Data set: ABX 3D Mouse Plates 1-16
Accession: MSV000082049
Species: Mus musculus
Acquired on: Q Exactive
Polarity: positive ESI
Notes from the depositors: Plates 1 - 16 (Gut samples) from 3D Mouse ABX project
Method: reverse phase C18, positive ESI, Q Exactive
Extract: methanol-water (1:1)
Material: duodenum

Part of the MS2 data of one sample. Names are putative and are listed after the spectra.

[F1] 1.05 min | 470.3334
(70.065,1.000) "C4H8N+"; (244.165,0.732) "C11H22N3O3+"; (110.072,0.655) "C5H8N3+"; (86.097,0.633) "C5H12N+"; (84.081,0.596) "C5H10N+"; (129.102,0.544); (72.081,0.286) "C4H10N+"; (147.113,0.241) "C6H15N2O2+"; (226.155,0.126) "C11H20N3O2+"; (84.045,0.097) "C4H6NO+"
[F2] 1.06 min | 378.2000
(70.065,1.000) "C4H8N+"; (72.081,0.858) "C4H10N+"; (86.096,0.604) "C5H12N+"; (129.102,0.448); (120.081,0.438) "C8H10N+"; (110.071,0.408) "C5H8N3+"; (84.081,0.370) "C5H10N+"; (116.071,0.369) "C5H10NO2+"; (136.076,0.369) "C8H10NO+"; (169.134,0.301) "C9H17N2O+"
[F3] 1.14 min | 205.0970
(188.071,1.000) "C11H10NO2+"; (146.060,0.975) "C9H8NO+"; (120.081,0.538); (72.081,0.433); (60.045,0.236); (144.081,0.193) "C10H10N+"; (118.086,0.132); (118.065,0.062) "C8H8N+"; (159.113,0.062); (129.102,0.059)
[F4] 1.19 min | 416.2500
(86.097,1.000) "C5H12N+"; (72.081,0.669) "C4H10N+"; (70.065,0.602) "C4H8N+"; (129.102,0.357); (84.081,0.208) "C5H10N+"; (147.077,0.182) "C5H11N2O3+"; (169.134,0.153) "C9H17N2O+"; (143.118,0.138) "C7H15N2O+"; (130.050,0.128) "C5H8NO3+"; (197.129,0.107) "C10H17N2O2+"
[F5] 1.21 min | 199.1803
(86.097,1.000) "C5H12N+"; (74.097,0.334) "C4H12N+"; (72.081,0.222) "C4H10N+"; (199.181,0.114) "precursor"; (100.076,0.111) "C5H10NO+"; (70.065,0.025); (87.100,0.020); (72.045,0.019); (69.070,0.018); (184.796,0.013)
[F6] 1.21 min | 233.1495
(86.097,1.000) "C5H12N+"; (146.118,0.497) "C7H16NO2+"; (173.129,0.400) "C8H17N2O2+"; (60.045,0.224) "C2H6NO+"; (72.081,0.200) "C4H10N+"; (85.029,0.161); (120.081,0.141); (70.065,0.125) "C4H8N+"; (74.060,0.101) "C3H8NO+"; (87.056,0.037) "C3H7N2O+"
[F7] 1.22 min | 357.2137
(70.065,1.000) "C4H8N+"; (86.097,0.389) "C5H12N+"; (129.102,0.310); (116.071,0.245) "C5H10NO2+"; (84.081,0.233) "C5H10N+"; (226.119,0.193) "C10H16N3O3+"; (197.129,0.185) "C10H17N2O2+"; (115.086,0.152) "C5H11N2O+"; (196.145,0.134) "C10H18N3O+"; (214.155,0.124) "C10H20N3O2+"
[F8] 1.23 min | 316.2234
(86.097,1.000) "C5H12N+"; (70.065,0.601) "C4H8N+"; (199.181,0.232) "C11H23N2O+"; (84.081,0.153) "C5H10N+"; (185.092,0.105) "C8H13N2O3+"; (129.102,0.102); (157.098,0.093) "C7H13N2O2+"; (84.045,0.085) "C4H6NO+"; (227.176,0.076) "C12H23N2O2+"; (203.140,0.069) "C9H19N2O3+"
[F9] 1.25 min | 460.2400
(86.097,1.000) "C5H12N+"; (72.081,0.615) "C4H10N+"; (70.065,0.415) "C4H8N+"; (129.102,0.235); (84.081,0.220) "C5H10N+"; (102.055,0.217) "C4H8NO2+"; (101.071,0.140) "C4H9N2O+"; (84.045,0.139) "C4H6NO+"; (129.066,0.132) "C5H9N2O2+"; (243.134,0.117) "C11H19N2O4+"
[F10] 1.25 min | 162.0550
(162.055,1.000) "precursor"; (134.060,0.109) "C8H8NO+"; (144.044,0.108) "C9H6NO+"; (116.049,0.062) "C8H6N+"; (91.054,0.029) "C7H7+"; (119.086,0.029); (133.101,0.022); (105.070,0.014); (139.982,0.013); (121.065,0.011)
[F11] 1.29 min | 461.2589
(86.096,1.000) "C5H12N+"; (72.081,0.510) "C4H10N+"; (129.102,0.207); (70.065,0.206) "C4H8N+"; (84.081,0.201) "C5H10N+"; (102.055,0.171) "C4H8NO2+"; (201.123,0.162) "C9H17N2O3+"; (84.044,0.133) "C4H6NO+"; (173.129,0.133) "C8H17N2O2+"; (199.180,0.117) "C11H23N2O+"
[F12] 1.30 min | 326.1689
(70.065,1.000) "C4H8N+"; (229.155,0.325) "C11H21N2O3+"; (86.097,0.310) "C5H12N+"; (326.169,0.241) "precursor"; (183.150,0.205) "C10H19N2O+"; (72.081,0.177) "C4H10N+"; (213.124,0.170) "C10H17N2O3+"; (84.081,0.168) "C5H10N+"; (110.071,0.154) "C5H8N3+"; (129.102,0.103)
[F13] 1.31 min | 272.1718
(175.119,1.000) "C6H15N4O2+"; (272.172,0.945) "precursor"; (70.065,0.817) "C4H8N+"; (86.096,0.242) "C5H12N+"; (72.081,0.166) "C4H10N+"; (84.081,0.146) "C5H10N+"; (112.087,0.143) "C5H10N3+"; (60.056,0.141); (255.145,0.126) "C11H19N4O3+"; (158.093,0.075) "C6H12N3O2+"
[F14] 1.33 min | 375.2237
(86.097,1.000) "C5H12N+"; (72.081,0.506) "C4H10N+"; (129.102,0.476); (70.065,0.400) "C4H8N+"; (84.081,0.303) "C5H10N+"; (173.129,0.245) "C8H17N2O2+"; (201.124,0.228) "C9H17N2O3+"; (102.055,0.159) "C4H8NO2+"; (110.071,0.136) "C5H8N3+"; (120.081,0.131) "C8H10N+"
[F15] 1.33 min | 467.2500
(120.081,1.000) "C8H10N+"; (136.076,0.975) "C8H10NO+"; (72.081,0.771) "C4H10N+"; (70.065,0.592) "C4H8N+"; (86.097,0.545) "C5H12N+"; (219.150,0.474) "C13H19N2O+"; (221.113,0.333) "C8H17N2O5+"; (110.071,0.294) "C5H8N3+"; (74.060,0.276) "C3H8NO+"; (203.103,0.273) "C8H15N2O4+"
[F16] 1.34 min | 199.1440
(72.081,1.000) "C4H10N+"; (86.097,0.420) "C5H12N+"; (74.097,0.198) "C4H12N+"; (171.149,0.075) "C9H19N2O+"; (100.076,0.069) "C5H10NO+"; (70.065,0.030); (55.055,0.028); (69.070,0.014); (141.102,0.011); (73.084,0.011)
[F17] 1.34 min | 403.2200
(86.096,1.000) "C5H12N+"; (72.081,0.519) "C4H10N+"; (70.065,0.227) "C4H8N+"; (288.204,0.188); (129.102,0.177); (84.081,0.155) "C5H10N+"; (201.124,0.153) "C9H17N2O3+"; (199.181,0.150) "C11H23N2O+"; (110.071,0.118) "C5H8N3+"; (175.119,0.113) "C6H15N4O2+"
[F18] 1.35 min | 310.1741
(310.173,1.000) "precursor"; (211.105,0.460) "C8H16N2NaO3+"; (86.097,0.379) "C5H12N+"; (84.081,0.320) "C5H10N+"; (70.066,0.287) "C4H8N+"; (110.071,0.279) "C5H8N3+"; (129.102,0.238); (72.081,0.093) "C4H10N+"; (84.045,0.092) "C4H6NO+"; (136.076,0.087) "C8H10NO+"
[F19] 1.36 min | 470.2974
(244.129,1.000) "C10H18N3O4+"; (70.065,0.700) "C4H8N+"; (86.097,0.417) "C5H12N+"; (110.072,0.382) "C5H8N3+"; (147.076,0.375) "C5H11N2O3+"; (156.077,0.347) "C6H10N3O2+"; (84.081,0.194) "C5H10N+"; (129.102,0.162); (84.045,0.067) "C4H6NO+"; (130.050,0.062) "C5H8NO3+"
[F20] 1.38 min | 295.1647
(136.076,1.000) "C8H10NO+"; (120.081,0.281) "C8H10N+"; (86.096,0.162) "C5H12N+"; (166.086,0.094) "C9H12NO2+"; (70.065,0.080) "C4H8N+"; (119.049,0.073) "C8H7O+"; (84.045,0.065) "C4H6NO+"; (84.081,0.050) "C5H10N+"; (72.081,0.046) "C4H10N+"; (91.054,0.046) "C7H7+"

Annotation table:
F1 (470.3334): C23H44N5O5+; most likely C23H43N5O5 as [M+H]+. No structure assigned.
F2 (378.2000): Composition C17H29N3NaO5+; not identified further. This ion alone may not settle the call.
F3 (205.0970): Formula C11H12N2O2, ion [M+H]+. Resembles Tryptophan (NC(Cc1c[nH]c2ccccc12)C(=O)O) but not peak for peak; possibly an isomer. Could also be O=C(O)CNCc1c[nH]c2ccccc12.
F4 (416.2500): C18H34N5O6+; most likely C18H33N5O6 as [M+H]+. No structure assigned.
F5 (199.1803): Composition C11H23N2O+; not identified further.
F6 (233.1495): Level 3: related to the [M+H]+ ion of Ser-Ile, CCC(C)C(NC(=O)C(N)CO)C(=O)O, with +CH2 (+14.0157 Da). Likely C10H20N2O4, observed as [M+H]+. Most simply one more CH2 (methylated form or homolog), position undetermined. The link is tentative.
F7 (357.2137): C16H29N4O5+; most likely C16H28N4O5 as [M+H]+. No structure assigned.
F8 (316.2234): C15H30N3O4+; most likely C15H29N3O4 as [M+H]+. No structure assigned.
F9 (460.2400): C19H34N5O8+; most likely C19H33N5O8 as [M+H]+. No structure assigned.
F10 (162.0550): C9H8NO2+; most likely C9H7NO2 as [M+H]+. No structure assigned.
Possible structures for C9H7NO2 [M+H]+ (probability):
3-hydroxy-1H-quinolin-2-one, O=c1[nH]c2ccccc2cc1O 0.12
2,8-Quinolinediol, O=c1ccc2cccc(O)c2[nH]1 0.07
quinoline-2,6-diol, Oc1ccc2nc(O)ccc2c1 0.06
2,4-Quinolinediol, Oc1cc(O)c2ccccc2n1 0.05
other 0.70
F11 (461.2589): C20H37N4O8+; most likely C20H36N4O8 as [M+H]+. No structure assigned.
F12 (326.1689): Composition C13H25N3NaO5+; not identified further. This ion alone may not settle the call.
F13 (272.1718): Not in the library, but it fragments like 2-(2-amino-5-carbamimidamidopentanamido)-3-methylpentanoic acid (CCC(C)C(NC(=O)C(N)CCCN=C(N)N)C(=O)O) offset by -16.0313 = -CH4. Formula C11H21N5O3, [M+H]+. The formula is firmer than the structure.
F14 (375.2237): C16H31N4O6+; most likely C16H30N4O6 as [M+H]+. No structure assigned.
F15 (467.2500): C22H35N4O7+; most likely C22H34N4O7 as [M+H]+. No structure assigned.
Possible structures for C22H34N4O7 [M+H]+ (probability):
CC(C)C(NC(=O)C(N)Cc1ccccc1)C(=O)NC(C(=O)NC(C(=O)O)C(C)O)C(C)O (in silico) 0.11
CC(C)C(N)C(=O)NC(Cc1ccccc1)C(=O)NC(C(=O)NC(C(=O)O)C(C)O)C(C)O (in silico) 0.06
other 0.83
F16 (199.1440): Composition C10H19N2O2+; not identified further.
F17 (403.2200): C17H31N4O7+; most likely C17H30N4O7 as [M+H]+. No structure assigned.
F18 (310.1741): C13H25N3NaO4+; most likely C13H25N3O4 as [M+Na]+. No structure assigned.
Possible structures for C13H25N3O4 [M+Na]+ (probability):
Gly-Ile-Val, CCC(C)C(NC(=O)CN)C(=O)NC(C(=O)O)C(C)C 0.13
Gly-Leu-Val, CC(C)CC(NC(=O)CN)C(=O)NC(C(=O)O)C(C)C 0.04
Ile-Gly-Val, CCC(C)C(N)C(=O)NCC(=O)NC(C(=O)O)C(C)C 0.03
other 0.80
F19 (470.2974): Composition C22H40N5O6+; not identified further.
F20 (295.1647): Neutral formula C15H22N2O4 ([M+H]+); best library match H-Tyr-Leu-OH, SMILES CC(C)CC(NC(=O)C(N)Cc1ccc(O)cc1)C(=O)O. Isomers are not excluded.
